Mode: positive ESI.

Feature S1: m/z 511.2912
72.082 31
120.081 999 C8H10N+
121.085 91
219.150 274 C13H19N2O+
220.154 80
247.145 161 C14H19N2O2+
265.155 244 C14H21N2O3+
267.151 164 C17H19N2O+
295.145 67 C18H19N2O2+
367.117 41
369.098 55
383.113 30
385.128 35
395.149 36
405.130 31
421.125 38
423.147 85
433.214 89 C26H29N2O4+
437.123 97
438.124 35
439.138 73
441.152 62
477.191 42
493.181 49
493.231 60
494.188 45
495.203 81
509.179 111
-> Ion C28H39N4O5+, likely [M+H]+ of C28H38N4O5; structure open. RT 220 s.
Candidates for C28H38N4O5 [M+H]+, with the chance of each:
CC(C)C(N)C(=O)NC(Cc1ccccc1)C(=O)NC(Cc1ccccc1)C(=O)NC(C(=O)O)C(C)C (in silico) (0.20)
Bilaid A, CC(C)C(NC(=O)C(N)Cc1ccccc1)C(=O)NC(C(=O)NC(Cc1ccccc1)C(=O)O)C(C)C (0.05)
other (0.75)

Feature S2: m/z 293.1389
79.055 87 C6H7+
81.070 166 C6H9+
123.045 819
123.082 77
125.095 121 C8H13O+
147.044 77 C9H7O2+
148.051 79
149.060 303 C9H9O2+
151.039 756 C8H7O3+
153.055 185 C8H9O3+
161.061 244 C10H9O2+
163.039 167 C9H7O3+
163.075 86
165.056 257 C9H9O3+
167.035 472 C8H7O4+
173.059 121
175.075 88
177.056 999 C10H9O3+
178.059 98
179.032 108
181.052 178
187.075 99 C12H11O2+
193.051 292 C10H9O4+
205.050 273 C11H9O4+
220.097 154
221.028 76
237.111 78
247.130 289
-> Tentative: curvularin (C16H20O5, [M+H]+), CC1CCCCCC(=O)c2c(O)cc(O)cc2CC(=O)O1, or a close isomer. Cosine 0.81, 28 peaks. RT 227 s.

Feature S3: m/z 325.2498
70.066 999 C4H8N+
71.069 37
84.082 290 C5H10N+
97.066 26
98.979 25
102.094 61
109.103 41 C8H13+
112.076 195 C6H10NO+
113.078 32
121.061 25
123.081 74 C8H11O+
127.112 172 C8H15O+
137.096 28
139.075 26
157.106 28
179.065 29
182.088 32
196.170 610 C12H22NO+
197.177 27
199.145 114 C10H19N2O2+
208.069 68
209.073 67
224.166 335 C13H22NO2+
235.134 29
238.180 28
307.240 633 C18H31N2O2+
308.241 136
325.251 36 precursor
-> Ion C18H33N2O3+, likely [M+H]+ of C18H32N2O3; structure open. RT 238 s.
Candidates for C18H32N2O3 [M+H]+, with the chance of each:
CCCCCCCC(=O)N1CCCC1C(=O)N1CCCC1CO (in silico) (0.14)
other (0.86)

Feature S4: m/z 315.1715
130.064 255 C9H8N+
132.083 102
142.065 506 C10H8N+
143.073 220 C10H9N+•
144.081 254 C10H10N+
146.059 159
149.061 160 C9H9O2+
156.082 223 C11H10N+
158.061 219 C10H8NO+
158.084 280 C10H10N2+•
159.093 635 C10H11N2+
160.077 157 C10H10NO+
170.061 108 C11H8NO+
171.093 702 C11H11N2+
182.063 260
188.073 557
198.128 546 C14H16N+
199.134 114
200.072 999 C12H10NO2+
201.103 220 C12H13N2O+
212.144 105 C15H18N+
213.103 146 C13H13N2O+
214.033 446
214.122 186
215.035 134
227.155 413 C15H19N2+
238.123 116 C16H16NO+
256.134 605 C16H18NO2+
-> Ion C18H23N2O3+, likely [M+H]+ of C18H22N2O3; structure open. RT 241 s.

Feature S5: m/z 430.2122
97.065 72 C6H9O+
109.105 44
121.101 41 C9H13+
123.082 77
197.082 51
212.110 100
235.096 47
248.116 41
249.111 51
253.197 45
263.134 40
264.139 999 C18H18NO+
265.063 43 C15H9N2O3+
265.143 218
266.147 73
278.155 602 C19H20NO+
279.162 373 C19H21NO+•
280.170 134 C19H22NO+
346.157 41 C21H20N3O2+
357.104 72
372.131 126
373.141 47
374.149 362 C22H20N3O3+
375.162 69
388.169 59 C23H22N3O3+
414.187 189
415.185 46
430.215 445 precursor
-> Ion C26H28N3O3+, likely [M+H]+ of C26H27N3O3; structure open. RT 243 s.

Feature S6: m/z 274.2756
67.057 19
70.066 27
83.085 17 C6H11+
88.076 165
97.064 21 C6H9O+
102.092 29
105.071 23
106.088 40
109.064 38
109.102 18 C8H13+
111.043 24
119.085 24
121.066 20
123.081 39
137.060 19
137.096 29
142.062 17
144.078 22
175.109 18
189.056 19
198.131 19
218.082 30
230.249 37 C14H32NO+
256.265 193 C16H34NO+
274.276 999 precursor
-> Ion formula C16H36NO2+; adduct and structure open. RT 244 s.

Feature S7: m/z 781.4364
85.029 102 C4H5O2+
103.039 56 C4H7O3+
113.060 57 C6H9O2+
127.040 139 C6H7O3+
129.055 229 C6H9O3+
147.065 141 C6H11O4+
147.118 75 C11H15+
157.102 129 C12H13+
169.050 120 C8H9O4+
187.061 223 C8H11O5+
205.072 389 C8H13O6+
237.075 102 C12H13O5+
253.196 999 C19H25+
254.200 223
255.087 97 C12H15O6+
255.209 76
271.207 153 C19H27O+
315.110 96 C14H19O8+
333.118 66 C14H21O9+
395.295 148 C27H39O2+
413.306 102 C27H41O3+
621.327 195 C33H49O11+
622.329 67
705.386 115 C38H57O12+
763.426 457 C41H63O13+
764.429 213
765.434 80
781.436 193 precursor
-> Ion C41H65O14+, likely [M+H]+ of C41H64O14; structure open. Class: Steroids and steroid derivatives. RT 248 s.

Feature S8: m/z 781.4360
85.029 163 C4H5O2+
103.039 81 C4H7O3+
111.045 77 C6H7O2+
113.060 84 C6H9O2+
121.100 80
127.040 126 C6H7O3+
129.055 269 C6H9O3+
133.101 71 C10H13+
137.058 87
147.065 137 C6H11O4+
147.118 102
157.101 169 C12H13+
169.051 120 C8H9O4+
187.061 257 C8H11O5+
205.072 500 C8H13O6+
237.078 74 C12H13O5+
253.196 999 C19H25+
254.200 261
255.085 69
271.205 107 C19H27O+
315.107 104 C14H19O8+
395.291 175
621.327 194 C33H49O11+
622.329 75
705.384 78 C38H57O12+
763.426 322 C41H63O13+
764.428 172
781.435 161 precursor
-> Ion C41H65O14+, likely [M+H]+ of C41H64O14; structure open. Class: Steroids and steroid derivatives. RT 268 s.

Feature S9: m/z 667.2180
123.042 132
137.057 107
195.098 90
209.076 98
233.114 95
237.114 84
251.129 93
279.120 83
295.152 86
367.179 82
385.180 83
523.133 76
539.133 184 C21H21F2N6O9+
540.133 79
541.147 124
561.162 84
577.150 154 C24H23F2N6O9+
593.188 115 C26H30FN4O11+
594.192 115 C27H30F2N3O10+
595.162 436 C24H25F2N6O10+
596.162 92 C28H24F2N5O8+
611.191 234
612.192 140 C26H30F2N4O11+•
613.206 518
614.209 224
649.207 170 C28H31F2N6O10+
665.446 126
667.216 999 precursor
-> Formula C28H32F2N6O11 ([M+H]+), rings plus double bonds: 15. No structure assigned. RT 269 s.

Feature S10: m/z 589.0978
231.030 365 C12H7O5+
243.030 153 C13H7O5+
247.060 386 C13H11O5+
259.061 409 C14H11O5+
275.054 219 C14H11O6+
287.055 410 C15H11O6+
288.062 192
313.036 559 C16H9O7+
413.065 134 C24H13O7+
424.057 144
425.064 129 C25H13O7+
441.061 648 C25H13O8+
442.070 356 C25H14O8+•
453.061 252
469.055 450
470.064 999 C26H14O9+•
471.068 256
473.056 160
483.072 595 C27H15O9+
484.077 187
511.067 816 C28H15O10+
512.071 332
513.075 143
515.060 216 C27H15O11+
529.076 235 C28H17O11+
571.086 308 C30H19O12+
572.089 188
589.099 300 precursor
-> Ion formula C30H21O13+; adduct and structure open. RT 276 s.
Candidates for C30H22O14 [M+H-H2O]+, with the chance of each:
Xanthoepocin 130120, COC12OC1(C13OC1(OC)C(=O)c1cc4cc(C)oc(=O)c4c(O)c1C3O)C(O)c1c(cc3cc(C)oc(=O)c3c1O)C2=O (0.30)
Diaporine, COC12OC1(C13OC1(OC)C(=O)c1cc4oc(C)cc(=O)c4c(O)c1C3O)C(O)c1c(cc3oc(C)cc(=O)c3c1O)C2=O (0.05)
other (0.65)

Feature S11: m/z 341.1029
97.067 28
113.064 24
115.073 28
121.102 59
123.079 43
133.096 24
137.097 33
193.089 25
209.083 44
229.052 117
245.046 34
257.045 736 C14H9O5+
258.048 66
269.084 28
271.062 365 C15H11O5+
272.065 50
283.064 34
284.065 53
287.063 33
298.088 76
299.091 30
311.052 42
313.108 759 C18H17O5+
314.109 107
315.111 31
326.078 999 C18H14O6+•
327.084 268
341.103 398 precursor
-> Ion formula C19H17O6+; adduct and structure open. RT 278 s.

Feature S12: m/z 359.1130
99.045 22
123.079 22
229.044 31
243.068 14
253.050 18
257.045 568 C14H9O5+
258.048 91
271.061 275 C15H11O5+
272.063 37
280.075 25
281.089 19
293.041 16
295.097 49 C18H15O4+
296.101 18
298.083 33
299.053 33
308.066 69
311.090 16
313.108 999 C18H17O5+
314.112 178
315.112 24
323.092 41 C19H15O5+
326.080 822 C18H14O6+•
327.084 200
328.086 17
341.102 659 C19H17O6+
342.108 125
343.109 20
-> Ion C19H19O7+, likely [M+H]+ of C19H18O7; structure open. RT 278 s.

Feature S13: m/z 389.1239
97.066 65 C6H9O+
248.031 74
263.055 114 C13H11O6+
275.055 134 C14H11O6+
276.028 198 C13H8O7+•
277.031 48
287.059 52
291.051 999 C14H11O7+
292.055 144
301.037 179 C15H9O7+
303.050 82 C15H11O7+
306.038 246 C14H10O8+•
313.074 84
314.042 57
319.046 334 C15H11O8+
320.052 132
321.062 551 C15H13O8+
322.067 79
328.096 75
329.065 108 C17H13O7+
341.067 67 C18H13O7+
343.119 474 C19H19O6+
344.122 96
347.081 52
353.104 45 C20H17O6+
356.092 77
371.114 172 C20H19O7+
389.126 504 precursor
-> Ion C20H21O8+, likely [M+H]+ of C20H20O8; structure open. RT 282 s.
Candidates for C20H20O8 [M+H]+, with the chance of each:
peniciherqueinone, COc1c(O)c2c3c(c1O)C(=O)C1(O)C(=C3C(C)=C(O)C2=O)OC(C)C1(C)C (0.30)
COc1c(O)c2c3c(c1O)C(=O)C1(O)OC(C)C(C)(C)C1=C3C(C)=C(O)C2=O (0.08)
other (0.62)

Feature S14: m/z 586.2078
123.042 190
123.082 105
164.082 101
179.069 104
181.086 75
195.101 138
197.081 92
209.081 137
223.095 96
237.110 98
251.128 75
255.118 84
267.125 79
271.122 74
406.167 254
432.146 910
433.148 392
486.155 89
514.149 999 C22H21FN7O7+
515.153 410
516.164 245
522.196 78 C26H28N5O7+
540.201 169 C25H27FN7O6+
550.182 265 C26H26N6O8+•
551.193 130
568.199 547 C26H27FN7O7+
569.198 303
586.207 594 precursor
-> Level 4: C26H28FN7O8 | [M+H]+. RT 289 s.

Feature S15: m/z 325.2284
123.080 19
148.078 39
176.108 265 C11H14NO+
177.112 26
209.083 10
253.133 31
281.165 999 C18H21N2O+
282.169 210
283.171 24
295.180 12
296.190 113 C19H24N2O+•
297.196 39
325.229 182 precursor
-> Ion formula C21H29N2O+; adduct and structure open. RT 312 s.

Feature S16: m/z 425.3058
97.066 100 C6H9O+
109.101 81 C8H13+
111.082 178
123.043 59
123.081 90 C8H11O+
123.120 97
129.091 78 C7H13O2+
155.084 89
171.119 72
173.096 186 C12H13O+
183.119 60 C14H15+
195.118 87 C15H15+
197.136 61
202.107 128
209.134 67 C16H17+
211.148 270 C16H19+
212.155 65
225.162 82
241.161 73
251.180 132 C19H23+
267.176 105 C19H23O+
269.192 999 C19H25O+
270.195 198
295.206 219 C21H27O+
296.211 67
355.227 98 C23H31O3+
407.297 60 C28H39O2+
425.307 870 precursor
-> Ion formula C28H41O3+; adduct and structure open. RT 314 s.

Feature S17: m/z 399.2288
97.066 11
106.066 336 C7H8N+
107.069 31
123.081 11
132.044 95 C8H6NO+
133.047 12
150.055 999 C8H8NO2+
151.059 102
206.118 36
207.121 16
269.093 11
311.296 193
312.300 30
360.134 98
-> Ion C23H31N2O4+, likely [M+H]+ of C23H30N2O4; structure open. RT 324 s.
Candidates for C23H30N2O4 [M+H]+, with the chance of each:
CCCCOC(=O)Nc1ccc(Cc2ccc(NC(=O)OCCCC)cc2)cc1 (0.20)
CC(C)COC(=O)Nc1ccc(Cc2ccc(NC(=O)OCC(C)C)cc2)cc1 (0.19)
other (0.61)

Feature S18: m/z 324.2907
62.061 223
67.055 358 C5H7+
79.055 165 C6H7+
81.071 686 C6H9+
82.074 139
83.088 118
91.054 247 C7H7+
93.072 432
95.087 999 C7H11+
97.102 168 C7H13+
105.070 359 C8H9+
107.085 301 C8H11+
109.101 665 C8H13+
119.085 390 C9H11+
121.101 201 C9H13+
123.082 194
123.117 209 C9H15+
130.087 109 C6H12NO2+
133.103 247
135.119 306
147.117 130 C11H15+
149.134 139 C11H17+
163.152 128
175.149 135 C13H19+
263.238 146 C18H31O+
306.282 941 C20H36NO+
307.268 367
324.289 119 precursor
-> Ion formula C20H38NO2+; adduct and structure open. RT 329 s.

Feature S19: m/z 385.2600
79.056 55
81.071 68 C6H9+
97.066 89
107.051 46
109.065 643 C7H9O+
110.069 41
121.063 42
123.042 48
123.082 57 C8H11O+
125.059 160 C7H9O2+
135.045 129 C8H7O2+
135.084 23
137.060 114
138.067 31
139.076 21
153.055 529 C8H9O3+
154.058 35
171.064 52
177.092 20
179.106 33
181.050 999 C9H9O4+
182.053 84
183.064 39
197.080 26
199.063 22
227.129 22
253.109 31
255.123 107 C13H19O5+
-> Ion C21H37O6+, likely [M+H]+ of C21H36O6; structure open. RT 357 s.
Candidates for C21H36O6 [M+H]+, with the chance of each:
tributyl cyclohexane-1,2,3-tricarboxylate, CCCCOC(=O)C1CCCC(C(=O)OCCCC)C1C(=O)OCCCC (0.11)
tributyl cyclohexane-1,2,4-tricarboxylate, CCCCOC(=O)C1CCC(C(=O)OCCCC)C(C(=O)OCCCC)C1 (0.07)
tributyl cyclohexane-1,3,5-tricarboxylate, CCCCOC(=O)C1CC(C(=O)OCCCC)CC(C(=O)OCCCC)C1 (0.04)
tris(2-methylpropyl) cyclohexane-1,2,3-tricarboxylate, CC(C)COC(=O)C1CCCC(C(=O)OCC(C)C)C1C(=O)OCC(C)C (0.03)
other (0.75)

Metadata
Sample origin: ChrysosporiumMerdarium
Acquired on: impact HD
Preparation in this study: Fungi grown on Cheerios-based solid medium, extracted, and analysed by LC-MS/MS on a Bruker impact HD QTOF.
This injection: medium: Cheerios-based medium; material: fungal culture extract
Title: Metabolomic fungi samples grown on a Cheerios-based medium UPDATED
Tags: Metabolomic, fungi, Microbes, Cheerios
Accession: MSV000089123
